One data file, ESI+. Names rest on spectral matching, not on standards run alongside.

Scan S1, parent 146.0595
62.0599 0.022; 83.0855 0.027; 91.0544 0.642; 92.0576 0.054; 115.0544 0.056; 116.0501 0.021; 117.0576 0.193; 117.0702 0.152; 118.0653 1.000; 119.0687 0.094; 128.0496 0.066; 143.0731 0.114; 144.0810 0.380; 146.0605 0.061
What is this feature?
The ion is C9H8NO+. Estimated probability 1.00. RT = 2.9 min.
Fragment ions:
- 146.0605 = C9H8NO+ (precursor)
- 128.0496 = C9H6N+ (H2O lost)
- 118.0653 = C8H8N+ (CO lost)
- 117.0576 = C8H7N+•
- 91.0544 = C7H7+ (C2HNO lost)

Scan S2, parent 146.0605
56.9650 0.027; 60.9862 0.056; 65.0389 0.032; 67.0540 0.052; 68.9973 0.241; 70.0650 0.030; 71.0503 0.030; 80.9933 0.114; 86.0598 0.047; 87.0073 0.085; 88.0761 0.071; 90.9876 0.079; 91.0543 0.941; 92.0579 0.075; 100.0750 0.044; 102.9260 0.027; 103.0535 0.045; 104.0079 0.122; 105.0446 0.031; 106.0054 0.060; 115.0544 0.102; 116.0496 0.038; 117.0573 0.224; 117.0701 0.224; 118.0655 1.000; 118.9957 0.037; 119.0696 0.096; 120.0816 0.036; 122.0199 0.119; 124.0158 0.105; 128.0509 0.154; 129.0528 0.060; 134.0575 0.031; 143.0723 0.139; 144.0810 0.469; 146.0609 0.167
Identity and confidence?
The ion is C9H8NO+. Estimated probability 1.00. RT = 3.9 min.
Fragment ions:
- 146.0609 = C9H8NO+ (precursor)
- 118.0655 = C8H8N+ (CO lost)
- 117.0573 = C8H7N+•
- 103.0535 = C8H7+ (HNCO lost)
- 91.0543 = C7H7+ (C2HNO lost)

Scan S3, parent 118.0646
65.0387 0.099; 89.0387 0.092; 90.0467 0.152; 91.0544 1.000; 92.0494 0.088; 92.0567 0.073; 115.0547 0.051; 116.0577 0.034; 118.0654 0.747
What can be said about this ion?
The ion is C8H8N+. Estimated probability 1.00. RT = 3.0 min.
Fragment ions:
- 118.0654 = C8H8N+ (precursor)
- 92.0494 = C6H6N+ (C2H2 lost)
- 91.0544 = C7H7+ (HCN lost)
- 90.0467 = C7H6+•
- 89.0387 = C7H5+ (CH3N lost)
- 65.0387 = C5H5+ (C3H3N lost)

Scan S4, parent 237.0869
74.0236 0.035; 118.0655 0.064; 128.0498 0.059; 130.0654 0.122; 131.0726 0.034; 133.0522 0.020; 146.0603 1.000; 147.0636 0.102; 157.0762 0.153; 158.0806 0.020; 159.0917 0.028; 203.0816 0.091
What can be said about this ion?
C11H13N2O4+; most likely C11H12N2O4 as [M+H]+. No structure assigned. Estimated probability 0.93. RT = 2.7 min.
Ranked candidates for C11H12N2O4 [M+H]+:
- O=C(O)C1CC2(OO)c3ccccc3NC2N1: 11%
- NC(CC12OOC1Nc1ccccc12)C(=O)O: 11%
- Formylkynurenine, NC(CC(=O)c1ccccc1NC=O)C(=O)O: 8%
- O=C(O)C1CC2c3ccccc3N(O)C2(O)N1: 7%
- 2-amino-3-[(3S)-3-hydroperoxyindol-3-yl]propanoic acid, NC(CC1(OO)C=Nc2ccccc21)C(=O)O: 6%
- something else: 57%
Fragment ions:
- 157.0762 = C10H9N2+ (CH4O4 lost)
- 146.0603 = C9H8NO+ (C2H5NO3 lost)
- 130.0654 = C9H8N+
- 128.0498 = C9H6N+
- 118.0655 = C8H8N+

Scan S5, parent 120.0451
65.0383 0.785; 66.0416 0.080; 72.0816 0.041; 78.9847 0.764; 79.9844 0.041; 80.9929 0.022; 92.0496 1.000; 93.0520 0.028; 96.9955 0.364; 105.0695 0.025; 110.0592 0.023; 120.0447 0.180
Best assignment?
The ion is C7H6NO+. Estimated probability 0.90. RT = 1.1 min.
Fragment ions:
- 120.0447 = C7H6NO+ (precursor)
- 92.0496 = C6H6N+ (CO lost)
- 65.0383 = C5H5+ (C2HNO lost)

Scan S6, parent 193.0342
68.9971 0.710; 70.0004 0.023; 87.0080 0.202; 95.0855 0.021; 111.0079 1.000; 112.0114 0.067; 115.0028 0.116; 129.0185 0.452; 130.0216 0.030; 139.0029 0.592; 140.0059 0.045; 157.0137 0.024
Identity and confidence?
Level 2: Citric acid | C6H8O7 | [M+H]+ | O=C(O)CC(O)(CC(=O)O)C(=O)O. Class: Organic acids and derivatives > Carboxylic acids and derivatives. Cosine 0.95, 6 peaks. RT = 3.7 min.
Fragment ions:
- 129.0185 = C5H5O4+ (CH2O2 + H2O lost)
- 115.0028 = C4H3O4+ (C2H6O3 lost)
- 111.0079 = C5H3O3+ (CH6O4 lost)
- 87.0080 = C3H3O3+
- 68.9971 = C3HO2+

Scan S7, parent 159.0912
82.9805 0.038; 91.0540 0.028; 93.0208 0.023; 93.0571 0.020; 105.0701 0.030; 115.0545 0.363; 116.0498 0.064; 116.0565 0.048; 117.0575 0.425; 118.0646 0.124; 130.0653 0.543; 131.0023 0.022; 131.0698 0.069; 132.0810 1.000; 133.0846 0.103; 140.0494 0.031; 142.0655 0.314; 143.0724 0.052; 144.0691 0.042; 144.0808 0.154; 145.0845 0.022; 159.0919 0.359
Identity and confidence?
C10H11N2+; most likely C10H10N2 as [M+H]+. No structure assigned. Estimated probability 0.96. RT = 2.9 min.
Ranked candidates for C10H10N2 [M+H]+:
- 1,2,3,4-tetrahydropyrrolo[2,3-b]indole, c1ccc2c3c([nH]c2c1)NCC3: 15%
- 4-(1H-pyridin-4-ylidene)-1H-pyridine, C1=CC(=C2C=CNC=C2)C=CN1: 7%
- 3-(aziridin-2-yl)-1H-indole, c1ccc2c(C3CN3)c[nH]c2c1: 5%
- 1,2,3,4-tetrahydropyrrolo[3,4-b]indole, c1ccc2c3c([nH]c2c1)CNC3: 5%
- 2-(1H-indol-3-yl)ethanimine, N=CCc1c[nH]c2ccccc12: 4%
- something else: 64%
Fragment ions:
- 159.0919 = C10H11N2+ (precursor)
- 142.0655 = C10H8N+ (NH3 lost)
- 132.0810 = C9H10N+ (HCN lost)
- 130.0653 = C9H8N+ (CH3N lost)
- 118.0646 = C8H8N+ (C2H3N lost)
- 117.0575 = C8H7N+•
- 116.0498 = C8H6N+ (C2H5N lost)
- 115.0545 = C9H7+ (CH4N2 lost)

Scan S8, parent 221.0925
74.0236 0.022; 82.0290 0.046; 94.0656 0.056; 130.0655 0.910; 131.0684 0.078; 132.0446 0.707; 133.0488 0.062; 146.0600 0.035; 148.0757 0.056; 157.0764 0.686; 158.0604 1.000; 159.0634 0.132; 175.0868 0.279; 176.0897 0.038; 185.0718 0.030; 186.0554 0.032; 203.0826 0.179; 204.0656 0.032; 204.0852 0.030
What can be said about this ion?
C11H13N2O3+; most likely C11H12N2O3 as [M+H]+. No structure assigned. Likely class: Indoles and derivatives. Estimated probability 0.98. RT = 3.8 min.
Ranked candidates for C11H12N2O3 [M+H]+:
- Oxindolylalanine, NC(CC1C(=O)Nc2ccccc21)C(=O)O: 39%
- 2-amino-3-(3-hydroxyindol-3-yl)propanoic acid, NC(CC1(O)C=Nc2ccccc21)C(=O)O: 5%
- 2-(3-amino-2-oxo-3,4-dihydro-1H-quinolin-4-yl)acetic acid, NC1C(=O)Nc2ccccc2C1CC(=O)O: 4%
- NC1CC2(O)C(O)c3ccccc3N2C1=O (in silico): 3%
- something else: 49%
Fragment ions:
- 203.0826 = C11H11N2O2+ (H2O lost)
- 175.0868 = C10H11N2O+ (CH2O2 lost)
- 158.0604 = C10H8NO+ (CH5NO2 lost)
- 157.0764 = C10H9N2+ (CH2O2 + H2O lost)
- 148.0757 = C9H10NO+ (C2H3NO2 lost)
- 132.0446 = C8H6NO+ (C3H7NO2 lost)
- 130.0655 = C9H8N+ (C2H5NO3 lost)
- 94.0656 = C6H8N+
- 82.0290 = C4H4NO+

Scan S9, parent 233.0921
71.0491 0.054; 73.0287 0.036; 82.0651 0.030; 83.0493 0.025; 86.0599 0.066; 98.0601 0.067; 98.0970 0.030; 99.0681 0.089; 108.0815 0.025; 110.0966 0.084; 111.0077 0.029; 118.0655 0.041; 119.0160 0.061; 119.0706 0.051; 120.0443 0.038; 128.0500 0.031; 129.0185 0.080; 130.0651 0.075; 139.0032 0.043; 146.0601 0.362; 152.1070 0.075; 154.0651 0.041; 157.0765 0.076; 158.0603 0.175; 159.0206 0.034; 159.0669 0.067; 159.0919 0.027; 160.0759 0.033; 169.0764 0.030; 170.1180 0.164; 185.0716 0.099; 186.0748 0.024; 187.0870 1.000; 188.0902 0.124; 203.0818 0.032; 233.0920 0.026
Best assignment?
C12H13N2O3+; most likely C12H12N2O3 as [M+H]+. No structure assigned. Estimated probability 0.97. RT = 2.7 min.
Ranked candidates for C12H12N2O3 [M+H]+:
- 2-oxospiro[1H-indole-3,4'-pyrrolidine]-2'-carboxylic acid, O=C(O)C1CC2(CN1)C(=O)Nc1ccccc12: 8%
- O=C1NCCC2c3c(cccc31)NC2C(=O)O: 3%
- something else: 89%
Fragment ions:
- 233.0920 = C12H13N2O3+ (precursor)
- 187.0870 = C11H11N2O+ (CH2O2 lost)
- 185.0716 = C11H9N2O+ (CH4O2 lost)
- 158.0603 = C10H8NO+ (C2H5NO2 lost)
- 157.0765 = C10H9N2+ (C2H4O3 lost)
- 154.0651 = C11H8N+ (CH5NO3 lost)
- 146.0601 = C9H8NO+ (C3H5NO2 lost)
- 130.0651 = C9H8N+
- 118.0655 = C8H8N+
- 98.0601 = C5H8NO+
- 86.0599 = C4H8NO+
- 71.0491 = C4H7O+

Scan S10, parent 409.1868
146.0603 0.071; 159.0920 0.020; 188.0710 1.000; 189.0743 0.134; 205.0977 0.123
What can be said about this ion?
The ion is C22H25N4O4+. Likely class: Indoles and derivatives. Estimated probability 0.99. RT = 2.9 min.
Ranked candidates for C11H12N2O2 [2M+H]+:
- Tryptophan, NC(Cc1c[nH]c2ccccc12)C(=O)O: 30%
- something else: 70%
Fragment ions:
- 205.0977 = C11H13N2O2+
- 188.0710 = C11H10NO2+
- 146.0603 = C9H8NO+

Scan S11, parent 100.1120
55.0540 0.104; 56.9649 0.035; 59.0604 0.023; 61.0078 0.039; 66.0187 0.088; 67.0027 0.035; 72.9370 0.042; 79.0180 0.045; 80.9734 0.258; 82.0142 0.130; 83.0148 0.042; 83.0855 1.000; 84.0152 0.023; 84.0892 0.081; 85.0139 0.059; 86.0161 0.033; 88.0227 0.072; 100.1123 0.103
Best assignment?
The ion is C6H14N+. Likely class: Organonitrogen compounds. Estimated probability 1.00. RT = 4.0 min.
Fragment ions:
- 100.1123 = C6H14N+ (precursor)
- 83.0855 = C6H11+ (NH3 lost)
- 55.0540 = C4H7+ (C2H7N lost)

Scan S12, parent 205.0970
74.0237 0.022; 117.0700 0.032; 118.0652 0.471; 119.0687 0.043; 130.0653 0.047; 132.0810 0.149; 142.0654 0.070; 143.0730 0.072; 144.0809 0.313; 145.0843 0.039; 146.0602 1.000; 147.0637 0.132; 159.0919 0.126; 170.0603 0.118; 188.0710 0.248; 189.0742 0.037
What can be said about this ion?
[M+H]+ of Tryptophan (C11H12N2O2); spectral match. NC(Cc1c[nH]c2ccccc12)C(=O)O. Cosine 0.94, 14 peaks. RT = 2.8 min.
Fragment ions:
- 188.0710 = C11H10NO2+ (NH3 lost)
- 170.0603 = C11H8NO+ (H2O + NH3 lost)
- 159.0919 = C10H11N2+ tryptophan immonium
- 146.0602 = C9H8NO+ (C2H5NO lost)
- 144.0809 = C10H10N+ (CH3NO2 lost)
- 142.0654 = C10H8N+ (CH5NO2 lost)
- 132.0810 = C9H10N+ (*Cc1c[nH]c2ccccc12)
- 130.0653 = C9H8N+ indolylmethyl (quinolinium)
- 118.0652 = C8H8N+ (*c1c[nH]c2ccccc12)
- 117.0700 = C9H9+ (C2H4N2O2 lost)
- 74.0237 = C2H4NO2+

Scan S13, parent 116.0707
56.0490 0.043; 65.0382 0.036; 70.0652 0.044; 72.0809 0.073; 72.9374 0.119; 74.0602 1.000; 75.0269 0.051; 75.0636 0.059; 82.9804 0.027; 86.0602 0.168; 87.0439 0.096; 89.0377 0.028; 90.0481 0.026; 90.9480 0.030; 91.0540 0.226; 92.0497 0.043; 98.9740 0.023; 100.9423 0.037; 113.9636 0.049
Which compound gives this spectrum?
C5H10NO2+; most likely C5H9NO2 as [M+H]+. No structure assigned. Estimated probability 0.96. RT = 4.1 min.
Fragment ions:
- 87.0439 = C4H7O2+ (CH3N lost)
- 86.0602 = C4H8NO+ (CH2O lost)
- 74.0602 = C3H8NO+ (C2H2O lost)
- 72.0809 = C4H10N+ (CO2 lost)
- 70.0652 = C4H8N+ (CH2O2 lost)
- 56.0490 = C3H6N+ (C2H4O2 lost)

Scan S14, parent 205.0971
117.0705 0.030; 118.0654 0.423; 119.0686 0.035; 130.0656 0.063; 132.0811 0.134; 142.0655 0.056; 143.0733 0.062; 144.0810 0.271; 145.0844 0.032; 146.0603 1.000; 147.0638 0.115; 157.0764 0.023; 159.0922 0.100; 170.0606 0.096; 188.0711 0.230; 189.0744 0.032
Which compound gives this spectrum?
[M+H]+, C11H12N2O2, NC(Cc1c[nH]c2ccccc12)C(=O)O, Tryptophan [level 2]. (Organoheterocyclic compounds > Indoles and derivatives). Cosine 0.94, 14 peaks. RT = 3.7 min.
Fragment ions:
- 188.0711 = C11H10NO2+ (NH3 lost)
- 170.0606 = C11H8NO+ (H2O + NH3 lost)
- 159.0922 = C10H11N2+ tryptophan immonium
- 146.0603 = C9H8NO+ (C2H5NO lost)
- 144.0810 = C10H10N+ (CH3NO2 lost)
- 142.0655 = C10H8N+ (CH5NO2 lost)
- 132.0811 = C9H10N+ (*Cc1c[nH]c2ccccc12)
- 130.0656 = C9H8N+ indolylmethyl (quinolinium)
- 118.0654 = C8H8N+ (*c1c[nH]c2ccccc12)
- 117.0705 = C9H9+ (C2H4N2O2 lost)

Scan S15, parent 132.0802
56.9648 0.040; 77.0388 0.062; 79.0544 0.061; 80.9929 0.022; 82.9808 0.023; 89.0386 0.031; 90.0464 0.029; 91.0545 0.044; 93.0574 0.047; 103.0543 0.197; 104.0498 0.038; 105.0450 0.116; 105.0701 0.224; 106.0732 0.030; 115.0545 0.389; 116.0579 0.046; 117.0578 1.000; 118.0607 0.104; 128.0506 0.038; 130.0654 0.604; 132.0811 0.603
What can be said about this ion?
The ion is C9H10N+. Estimated probability 1.00. RT = 3.0 min.
Fragment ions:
- 132.0811 = C9H10N+ (precursor)
- 117.0578 = C8H7N+•
- 115.0545 = C9H7+ (NH3 lost)
- 105.0701 = C8H9+ (HCN lost)
- 103.0543 = C8H7+ (CH3N lost)
- 91.0545 = C7H7+ (C2H3N lost)
- 79.0544 = C6H7+ (C3H3N lost)
- 77.0388 = C6H5+ (C3H5N lost)

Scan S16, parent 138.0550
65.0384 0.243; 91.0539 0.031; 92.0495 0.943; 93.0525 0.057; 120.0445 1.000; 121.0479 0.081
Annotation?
The ion is C7H8NO2+. Estimated probability 1.00. RT = 0.9 min.
Fragment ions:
- 120.0445 = C7H6NO+ (H2O lost)
- 92.0495 = C6H6N+ (CH2O2 lost)
- 65.0384 = C5H5+ (C2H3NO2 lost)

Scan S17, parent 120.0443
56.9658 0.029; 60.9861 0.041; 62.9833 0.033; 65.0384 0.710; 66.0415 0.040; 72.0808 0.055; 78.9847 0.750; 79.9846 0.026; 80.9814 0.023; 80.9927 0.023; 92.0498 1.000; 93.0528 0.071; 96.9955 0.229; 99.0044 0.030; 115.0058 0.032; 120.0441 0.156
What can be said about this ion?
The ion is C7H6NO+. Estimated probability 1.00. RT = 0.6 min.
Fragment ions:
- 120.0441 = C7H6NO+ (precursor)
- 92.0498 = C6H6N+ (CO lost)
- 65.0384 = C5H5+ (C2HNO lost)

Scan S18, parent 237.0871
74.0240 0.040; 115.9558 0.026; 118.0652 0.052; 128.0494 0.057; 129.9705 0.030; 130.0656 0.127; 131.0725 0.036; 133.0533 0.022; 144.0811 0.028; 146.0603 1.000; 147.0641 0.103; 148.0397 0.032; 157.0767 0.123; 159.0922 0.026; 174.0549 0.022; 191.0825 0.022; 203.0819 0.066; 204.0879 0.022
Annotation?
C11H13N2O4+; most likely C11H12N2O4 as [M+H]+. No structure assigned. Estimated probability 0.93. RT = 4.1 min.
Ranked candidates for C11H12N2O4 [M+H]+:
- O=C(O)C1CC2(OO)c3ccccc3NC2N1: 15%
- NC(CC12OOC1Nc1ccccc12)C(=O)O: 11%
- Formylkynurenine, NC(CC(=O)c1ccccc1NC=O)C(=O)O: 8%
- O=C(O)C1CC2c3ccccc3N(O)C2(O)N1: 7%
- 2-amino-3-[(3S)-3-hydroperoxyindol-3-yl]propanoic acid, NC(CC1(OO)C=Nc2ccccc21)C(=O)O: 6%
- something else: 53%
Fragment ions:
- 157.0767 = C10H9N2+ (CH4O4 lost)
- 146.0603 = C9H8NO+ (C2H5NO3 lost)
- 130.0656 = C9H8N+
- 128.0494 = C9H6N+
- 118.0652 = C8H8N+
- 74.0240 = C2H4NO2+

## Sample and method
Mass spectrometer: maXis
Preparation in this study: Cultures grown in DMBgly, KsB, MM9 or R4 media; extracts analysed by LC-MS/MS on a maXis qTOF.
Run details: run type: medium control; medium: DMBgly
Title: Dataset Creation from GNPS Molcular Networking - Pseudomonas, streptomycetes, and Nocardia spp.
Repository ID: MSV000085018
